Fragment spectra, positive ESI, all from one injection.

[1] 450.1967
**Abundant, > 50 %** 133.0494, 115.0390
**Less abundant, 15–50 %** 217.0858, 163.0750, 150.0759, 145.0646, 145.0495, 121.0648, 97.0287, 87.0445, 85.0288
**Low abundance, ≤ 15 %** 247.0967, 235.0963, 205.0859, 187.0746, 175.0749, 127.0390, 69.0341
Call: osmanthuside H, OCC1(O)COC(OCC2OC(OCCc3ccc(O)cc3)C(O)C(O)C2O)C1O or a close isomer (C19H28O11, [M+NH4]+). Class: Phenols. (p = 0.92). RT = 3.4 min.
Fragment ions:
  m/z 247.0967 C14H15O4+
  m/z 235.0963 C13H15O4+
  m/z 217.0858 C13H13O3+
  m/z 205.0859 C12H13O3+
  m/z 187.0746 C12H11O2+
  m/z 175.0749 C11H11O2+
  m/z 163.0750 C10H11O2+
  m/z 150.0759 C5H12NO4+
  m/z 145.0646 C10H9O+
  m/z 145.0495 C6H9O4+
  m/z 133.0494 C5H9O4+
  m/z 127.0390 C6H7O3+
  m/z 121.0648 C8H9O+
  m/z 115.0390 C5H7O3+
  m/z 97.0287 C5H5O2+
  m/z 87.0445 C4H7O2+
  m/z 85.0288 C4H5O2+
  m/z 69.0341 C4H5O+

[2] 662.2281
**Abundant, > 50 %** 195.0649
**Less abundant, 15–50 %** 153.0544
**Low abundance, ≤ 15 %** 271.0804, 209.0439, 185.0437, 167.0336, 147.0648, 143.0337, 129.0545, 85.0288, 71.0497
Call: C28H40NO17+; most likely C28H36O17 as [M+NH4]+. No structure assigned. (p = 0.98). RT = 3.5 min.
Fragment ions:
  m/z 271.0804 C12H15O7+
  m/z 209.0439 C10H9O5+
  m/z 195.0649 C10H11O4+
  m/z 185.0437 C8H9O5+
  m/z 167.0336 C8H7O4+
  m/z 153.0544 C8H9O3+
  m/z 147.0648 C6H11O4+
  m/z 143.0337 C6H7O4+
  m/z 129.0545 C6H9O3+
  m/z 85.0288 C4H5O2+
  m/z 71.0497 C4H7O+

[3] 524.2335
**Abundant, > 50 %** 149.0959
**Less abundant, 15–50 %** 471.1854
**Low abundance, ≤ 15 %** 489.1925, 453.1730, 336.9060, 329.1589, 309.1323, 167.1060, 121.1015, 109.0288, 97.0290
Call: C22H38NO13+; most likely C22H34O13 as [M+NH4]+. No structure assigned. (p = 0.97). RT = 3.7 min.
Fragment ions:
  m/z 471.1854 C22H31O11+
  m/z 453.1730 C22H29O10+
  m/z 329.1589 C16H25O7+
  m/z 167.1060 C10H15O2+
  m/z 149.0959 C10H13O+
  m/z 121.1015 C9H13+
  m/z 109.0288 C6H5O2+
  m/z 97.0290 C5H5O2+

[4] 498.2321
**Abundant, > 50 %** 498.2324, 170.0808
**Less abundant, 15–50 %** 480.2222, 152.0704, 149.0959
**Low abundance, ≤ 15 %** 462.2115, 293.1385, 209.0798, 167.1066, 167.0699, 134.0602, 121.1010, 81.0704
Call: Ion formula C24H36NO10+; adduct and structure open. Class: Saccharolipids. (p = 0.96). RT = 3.9 min.
Fragment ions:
  m/z 498.2324 precursor
  m/z 480.2222 C24H34NO9+
  m/z 462.2115 C24H32NO8+
  m/z 293.1385 C16H21O5+
  m/z 209.0798 C11H13O4+
  m/z 170.0808 C8H12NO3+
  m/z 167.1066 C10H15O2+
  m/z 167.0699 C9H11O3+
  m/z 152.0704 C8H10NO2+
  m/z 149.0959 C10H13O+
  m/z 134.0602 C8H8NO+
  m/z 121.1010 C9H13+
  m/z 81.0704 C6H9+

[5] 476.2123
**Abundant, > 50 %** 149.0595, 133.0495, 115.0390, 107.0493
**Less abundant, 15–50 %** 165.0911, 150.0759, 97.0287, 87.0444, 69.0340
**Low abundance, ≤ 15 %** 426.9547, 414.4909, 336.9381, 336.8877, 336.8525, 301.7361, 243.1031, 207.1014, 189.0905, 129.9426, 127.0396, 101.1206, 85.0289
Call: Ion formula C21H34NO11+; adduct and structure open. Class: Organooxygen compounds. (p = 1.00). RT = 4.0 min.
Fragment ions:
  m/z 207.1014 C12H15O3+
  m/z 189.0905 C12H13O2+
  m/z 165.0911 C10H13O2+
  m/z 150.0759 C5H12NO4+
  m/z 149.0595 C9H9O2+
  m/z 133.0495 C5H9O4+
  m/z 127.0396 C6H7O3+
  m/z 115.0390 C5H7O3+
  m/z 107.0493 C7H7O+
  m/z 97.0287 C5H5O2+
  m/z 87.0444 C4H7O2+
  m/z 85.0289 C4H5O2+
  m/z 69.0340 C4H5O+

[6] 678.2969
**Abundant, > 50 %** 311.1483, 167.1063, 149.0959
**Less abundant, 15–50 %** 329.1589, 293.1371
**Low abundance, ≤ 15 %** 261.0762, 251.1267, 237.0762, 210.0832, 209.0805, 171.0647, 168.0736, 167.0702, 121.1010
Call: C30H48NO16+; most likely C30H44O16 as [M+NH4]+. No structure assigned. Class: Saccharolipids. (p = 0.96). RT = 4.0 min.
Fragment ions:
  m/z 329.1589 C16H25O7+
  m/z 311.1483 C16H23O6+
  m/z 293.1371 C16H21O5+
  m/z 261.0762 C14H13O5+
  m/z 251.1267 C14H19O4+
  m/z 237.0762 C12H13O5+
  m/z 209.0805 C11H13O4+
  m/z 171.0647 C8H11O4+
  m/z 167.1063 C10H15O2+
  m/z 167.0702 C9H11O3+
  m/z 149.0959 C10H13O+
  m/z 121.1010 C9H13+

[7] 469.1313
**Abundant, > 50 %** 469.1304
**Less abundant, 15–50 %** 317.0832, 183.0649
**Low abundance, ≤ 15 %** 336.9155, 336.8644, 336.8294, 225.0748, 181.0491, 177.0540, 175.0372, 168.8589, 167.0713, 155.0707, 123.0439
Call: C19H26NaO12+; most likely C19H26O12 as [M+Na]+. No structure assigned. (p = 0.95). RT = 4.1 min.
Fragment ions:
  m/z 469.1304 precursor
  m/z 317.0832 C11H18NaO9+
  m/z 225.0748 C11H13O5+
  m/z 183.0649 C9H11O4+
  m/z 181.0491 C9H9O4+
  m/z 177.0540 C10H9O3+
  m/z 175.0372 C8H8NaO3+
  m/z 155.0707 C8H11O3+
  m/z 123.0439 C7H7O2+

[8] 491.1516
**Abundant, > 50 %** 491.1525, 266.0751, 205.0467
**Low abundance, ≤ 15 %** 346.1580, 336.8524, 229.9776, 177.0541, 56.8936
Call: C22H28NaO11+; most likely C22H28O11 as [M+Na]+. No structure assigned. (p = 0.95). RT = 4.1 min.
Structure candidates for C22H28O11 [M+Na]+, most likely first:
  COc1cc(C(=O)C(CO)Oc2c(OC)cc(C(O)C(O)CO)cc2OC)cc(OC)c1O (in silico), p=0.19
  something else, p=0.81
Fragment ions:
  m/z 491.1525 precursor
  m/z 266.0751 C11H15NaO6+•
  m/z 205.0467 C9H10NaO4+
  m/z 177.0541 C10H9O3+

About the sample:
Source: Salvia apiana
Instrument: Orbitrap Fusion
Run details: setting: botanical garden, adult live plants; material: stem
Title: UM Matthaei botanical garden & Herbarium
